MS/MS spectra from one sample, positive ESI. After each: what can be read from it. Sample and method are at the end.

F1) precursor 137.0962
Strong [30-100%]: m/z 81.070 [C6H9+] / 95.085 [C7H11+] / 113.964 / 128.951 / 137.096 [precursor]
Medium [5-30%]: m/z 55.935 / 56.943 / 56.965 / 67.055 [C5H7+] / 72.937 / 90.948 / 91.054 [C7H7+] / 93.070 [C7H9+] / 97.065 [C6H9O+] / 109.101 [C8H13+] / 114.971 / 122.073 [C8H10O+•] / 131.974
Annotation: Ion C9H13O+, likely [M+H]+ of C9H12O; structure open. Eluted at 175 s.

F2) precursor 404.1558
Strong [30-100%]: m/z 207.065 [C11H11O4+]
Medium [5-30%]: m/z 85.029 [C4H5O2+] / 147.044 [C9H7O2+] / 175.039 [C10H7O3+] / 176.043 / 208.069 / 225.076 [C11H13O5+]
Annotation: Ion C17H26NO10+, likely [M+NH4]+ of C17H22O10; structure open. Class: Organooxygen compounds. Eluted at 133 s.
Possible structures for C17H22O10 [M+NH4]+ (probability): Sinapic acid O-glucoside, COc1cc(C=CC(=O)O)cc(OC)c1OC1OC(CO)C(O)C(O)C1O: 44% | Sinapoylhexoside, COc1cc(C=CC(=O)OC2OC(CO)C(O)C(O)C2O)cc(OC)c1O: 40% | other: 16%

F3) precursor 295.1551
Strong [30-100%]: m/z 295.155 [precursor]
Medium [5-30%]: m/z 70.065 [C4H8N+] / 90.977 / 123.044 / 209.071 [C13H9N2O+] / 226.097 [C13H12N3O+] / 232.923 / 235.086 [C15H11N2O+] / 252.113 [C15H14N3O+]
Weak [0-5%]: m/z 51.908 / 83.110 / 91.890 / 97.999 / 130.109 / 164.921 / 198.247 / 257.763
Annotation: Ion C17H19N4O+, likely [M+H]+ of C17H18N4O; structure open. Eluted at 37 s.
Possible structures for C17H18N4O [M+H]+ (probability): 6-piperazin-1-yl-11H-benzo[b][1,4]benzodiazepin-3-ol, Oc1ccc2c(c1)N=C(N1CCNCC1)c1ccccc1N2: 26% | 6-piperazin-1-yl-11H-benzo[b][1,4]benzodiazepin-2-ol, Oc1ccc2c(c1)Nc1ccccc1C(N1CCNCC1)=N2 (in silico): 10% | 6-piperazin-1-yl-11H-benzo[b][1,4]benzodiazepin-8-ol, Oc1ccc2c(c1)C(N1CCNCC1)=Nc1ccccc1N2: 8% | O=C1CC=CC2=C1C(N1CCNCC1)=Nc1ccccc1N2: 5% | other: 51%

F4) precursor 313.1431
Strong [30-100%]: m/z 135.044 [C8H7O2+] / 225.091 [C15H13O2+]
Medium [5-30%]: m/z 91.054 [C7H7+] / 107.049 [C7H7O+] / 117.070 [C9H9+] / 149.060 [C9H9O2+] / 150.091 / 151.039 [C8H7O3+] / 209.117 [C12H17O3+] / 226.094 / 239.107 [C16H15O2+] / 251.106 [C17H15O2+] / 295.133 [C19H19O3+]
Weak [0-5%]: m/z 90.977 / 99.044 [C5H7O2+] / 131.050 [C9H7O+] / 192.911 / 211.076 [C14H11O2+]
Annotation: The ion is C19H21O4+. Eluted at 163 s.

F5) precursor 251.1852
Strong [30-100%]: m/z 59.050 [C3H7O+]
Medium [5-30%]: m/z 57.034 [C3H5O+] / 117.091 [C6H13O2+]
Weak [0-5%]: m/z 60.053 / 99.044 [C5H7O2+]
Annotation: Ion C12H27O5+, likely [M+H]+ of C12H26O5; structure open. Eluted at 164 s.
Possible structures for C12H26O5 [M+H]+ (probability): Tetrapropylene glycol, CC(O)COC(C)COC(C)COC(C)CO: 48% | CC(O)COCC(C)OC(C)COCC(C)O: 5% | 1-[2-[2-(2-hydroxypropoxy)propoxy]propoxy]propan-2-ol, CC(O)COCC(C)OCC(C)OCC(C)O: 4% | CC(O)COC(C)COCC(C)OCC(C)O: 4% | other: 39%

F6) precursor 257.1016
Strong [30-100%]: m/z 125.060 [C7H9O2+] / 153.055 [C8H9O3+] / 167.070 [C9H11O3+] / 169.050 [C8H9O4+]
Medium [5-30%]: m/z 71.049 [C4H7O+] / 73.029 [C3H5O2+] / 89.060 [C4H9O2+] / 141.055 [C7H9O3+] / 154.027 / 154.058 / 155.034 [C7H7O4+] / 170.058 [C8H10O4+•] / 177.055 [C10H9O3+] / 207.066 [C11H11O4+] / 257.101 [precursor]
Weak [0-5%]: m/z 216.951 / 234.962
Annotation: Ion formula probably C12H17O6+. Eluted at 30 s.

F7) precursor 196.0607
Strong [30-100%]: m/z 121.029 [C7H5O2+]
Medium [5-30%]: m/z 89.060 / 113.964 / 119.086 / 119.951 / 122.032 / 125.964 / 126.972 / 131.951 / 137.096 / 149.962 / 172.952 / 172.977 / 174.985
Weak [0-5%]: m/z 83.930 / 109.101 / 151.039 [C8H7O3+] / 154.967
Annotation: The ion is C9H10NO4+. Eluted at 153 s.

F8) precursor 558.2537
Strong [30-100%]: m/z 181.050 [C9H9O4+]
Medium [5-30%]: m/z 137.060 [C8H9O2+] / 151.075 [C9H11O2+] / 155.070 [C8H11O3+] / 161.060 [C10H9O2+] / 163.075 [C10H11O2+] / 182.053 / 189.091 [C12H13O2+] / 199.060 [C9H11O5+] / 207.102 [C12H15O3+] / 287.128 [C17H19O4+] / 331.154 [C19H23O5+]
Weak [0-5%]: m/z 325.092 [C15H17O8+]
Annotation: Ion C26H40NO12+, likely [M+NH4]+ of C26H36O12; structure open. Eluted at 159 s.

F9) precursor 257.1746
Strong [30-100%]: m/z 111.080 [C7H11O+]
Medium [5-30%]: m/z 85.065 [C5H9O+] / 93.070 [C7H9+] / 97.065 [C6H9O+] / 99.044 [C5H7O2+] / 112.084 / 121.101 [C9H13+] / 123.080 [C8H11O+] / 125.096 [C8H13O+] / 127.076 [C7H11O2+] / 137.096 [C9H13O+] / 139.112 [C9H15O+] / 141.091 [C8H13O2+] / 144.066 / 163.111 [C11H15O+] / 179.106 [C11H15O2+] / 221.154 [C14H21O2+] / 239.128
Annotation: The ion is C14H25O4+. Eluted at 155 s.

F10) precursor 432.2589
Strong [30-100%]: m/z 95.085 [C7H11+] / 207.138 [C13H19O2+]
Medium [5-30%]: m/z 85.065 [C5H9O+] / 87.044 [C4H7O2+] / 113.060 [C6H9O2+] / 119.086 [C9H11+] / 123.081 [C8H11O+] / 135.117 [C10H15+] / 149.096 [C10H13O+] / 161.132 [C12H17+] / 163.112 [C11H15O+] / 169.793 / 170.838 / 185.894 / 189.127 [C13H17O+] / 208.141 / 425.393 / 426.450
Annotation: Ion C21H38NO8+, likely [M+NH4]+ of C21H34O8; structure open. Eluted at 142 s.

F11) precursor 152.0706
Strong [30-100%]: m/z 110.060 [C6H8NO+] / 152.071 [precursor]
Medium [5-30%]: m/z 59.050 [C3H7O+] / 100.024 / 111.063 / 128.019 / 130.017
Weak [0-5%]: m/z 105.003 / 129.020
Annotation: C8H9NO2, seen as [M+H]+; assigned to Acetaminophen, CC(=O)Nc1ccc(O)cc1. Eluted at 44 s.
Possible structures for C8H9NO2 [M+H]+ (probability): Acetaminophen, CC(=O)Nc1ccc(O)cc1: 91% | other: 9%

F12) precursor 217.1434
Strong [30-100%]: m/z 55.055 [C4H7+] / 79.054 [C6H7+] / 80.948 / 83.086 [C6H11+] / 97.101 [C7H13+] / 107.086 [C8H11+] / 119.086 [C9H11+] / 125.096 [C8H13O+] / 137.096 [C9H13O+] / 165.091 [C10H13O2+] / 172.953 / 183.102 [C10H15O3+] / 189.091 / 217.144 [precursor]
Medium [5-30%]: m/z 81.070 [C6H9+] / 95.085 [C7H11+] / 97.065 [C6H9O+] / 176.972
Annotation: The ion is C11H21O4+. Eluted at 159 s.

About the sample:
Organism or sample type: Homo sapiens
Acquired on: Q Exactive
Clinical group: schizophrenia
Method: positive mode, Q Exactive
Material: stool
Data set: Schizophrenia and aging study
